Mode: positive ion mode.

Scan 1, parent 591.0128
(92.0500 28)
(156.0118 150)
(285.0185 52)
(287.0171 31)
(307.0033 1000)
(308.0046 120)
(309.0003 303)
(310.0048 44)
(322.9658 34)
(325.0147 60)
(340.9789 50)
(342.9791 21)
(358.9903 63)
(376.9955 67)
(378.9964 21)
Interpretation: Ion formula C20H18Cl2N8NaO4S2+; adduct and structure open. Likely class: Benzene and substituted derivatives. Estimated probability 0.97. Observed at 2.9 min.
Assigned peaks: m/z 156.0118 C6H6NO2S+

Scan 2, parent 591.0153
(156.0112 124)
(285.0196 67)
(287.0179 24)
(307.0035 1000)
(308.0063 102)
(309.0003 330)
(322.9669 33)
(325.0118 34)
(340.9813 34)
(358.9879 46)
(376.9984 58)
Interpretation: Ion formula C20H18Cl2N8NaO4S2+; adduct and structure open. Likely class: Benzene and substituted derivatives. Estimated probability 0.97. Observed at 2.9 min.

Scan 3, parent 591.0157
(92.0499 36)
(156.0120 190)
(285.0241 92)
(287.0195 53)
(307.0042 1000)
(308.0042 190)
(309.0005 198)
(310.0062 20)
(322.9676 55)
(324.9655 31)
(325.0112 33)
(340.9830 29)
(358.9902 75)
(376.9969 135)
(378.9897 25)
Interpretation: Ion formula C20H18Cl2N8NaO4S2+; adduct and structure open. Likely class: Benzene and substituted derivatives. Estimated probability 0.97. Observed at 2.9 min.

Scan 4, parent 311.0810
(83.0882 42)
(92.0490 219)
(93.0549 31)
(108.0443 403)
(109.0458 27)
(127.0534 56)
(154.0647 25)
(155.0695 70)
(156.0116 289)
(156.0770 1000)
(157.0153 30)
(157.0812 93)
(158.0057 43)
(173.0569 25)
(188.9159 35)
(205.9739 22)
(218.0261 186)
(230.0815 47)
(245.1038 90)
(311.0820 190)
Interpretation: Sulfadimethoxine, C12H14N4O4S, [M+H]+, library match (level 2). SMILES COc1cc(NS(=O)(=O)c2ccc(N)cc2)nc(OC)n1 Ambiguous: Sulfadoxine (COc1ncnc(NS(=O)(=O)c2ccc(N)cc2)c1OC) fits too. Class: Benzenoids > Benzene and substituted derivatives. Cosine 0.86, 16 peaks. Observed at 3.4 min.
Assigned peaks: m/z 311.0820 precursor | m/z 245.1038 C12H13N4O2+ loss of H2O2S | m/z 218.0261 C11H8NO2S+ loss of CH7N3O2 | m/z 156.0770 C6H10N3O2+ | m/z 156.0116 C6H6NO2S+ | m/z 155.0695 C8H11O3+ | m/z 127.0534 C10H7+ | m/z 108.0443 C6H6NO+ | m/z 92.0490 C6H6N+

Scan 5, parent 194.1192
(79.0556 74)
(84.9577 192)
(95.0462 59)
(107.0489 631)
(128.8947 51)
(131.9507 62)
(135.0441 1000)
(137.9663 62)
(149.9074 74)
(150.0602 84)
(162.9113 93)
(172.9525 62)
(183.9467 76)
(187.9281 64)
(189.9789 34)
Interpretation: Unassigned. Observed at 4.4 min.

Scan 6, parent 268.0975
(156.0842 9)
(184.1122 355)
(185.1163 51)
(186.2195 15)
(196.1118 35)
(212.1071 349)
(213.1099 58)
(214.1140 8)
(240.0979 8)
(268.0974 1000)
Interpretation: Ion formula C16H14NO3+; adduct and structure open. Likely class: Coumarins and derivatives. Estimated probability 0.99. Observed at 5.4 min.
Chance of each structure for C16H15NO4 [M+H-H2O]+: Coumarin 343, O=C(O)c1cc2cc3c4c(c2oc1=O)CCCN4CCC3 30% | not listed 70%
Assigned peaks: m/z 268.0974 precursor | m/z 212.1071 C14H14NO+ loss of C2O2 | m/z 196.1118 C14H14N+ loss of C2O3 | m/z 184.1122 C13H14N+ loss of C3O3

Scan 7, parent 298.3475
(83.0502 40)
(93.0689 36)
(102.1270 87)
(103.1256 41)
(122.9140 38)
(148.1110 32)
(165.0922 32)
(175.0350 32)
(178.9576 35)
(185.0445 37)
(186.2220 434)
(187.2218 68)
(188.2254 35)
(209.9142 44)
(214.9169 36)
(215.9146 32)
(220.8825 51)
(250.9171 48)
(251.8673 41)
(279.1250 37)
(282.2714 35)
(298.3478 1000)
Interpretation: Ion formula C20H44N+; adduct and structure open. Likely class: Organonitrogen compounds. Estimated probability 0.98. Observed at 5.8 min.
Chance of each structure: Dymanthine, CCCCCCCCCCCCCCCCCCN(C)C as [M+H]+ 7% | N-octan-2-yldodecan-1-amine, CCCCCCCCCCCCNC(C)CCCCCC as [M+H]+ 5% | tributyl(octyl)azanium, CCCCCCCC[N+](CCCC)(CCCC)CCCC as [M]+ 4% | not listed 84%
Assigned peaks: m/z 298.3478 precursor | m/z 186.2220 C12H28N+ | m/z 102.1270 C6H16N+

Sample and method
MS platform: maXis
Method: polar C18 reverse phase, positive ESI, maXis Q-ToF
Run type: pooled QC
Study: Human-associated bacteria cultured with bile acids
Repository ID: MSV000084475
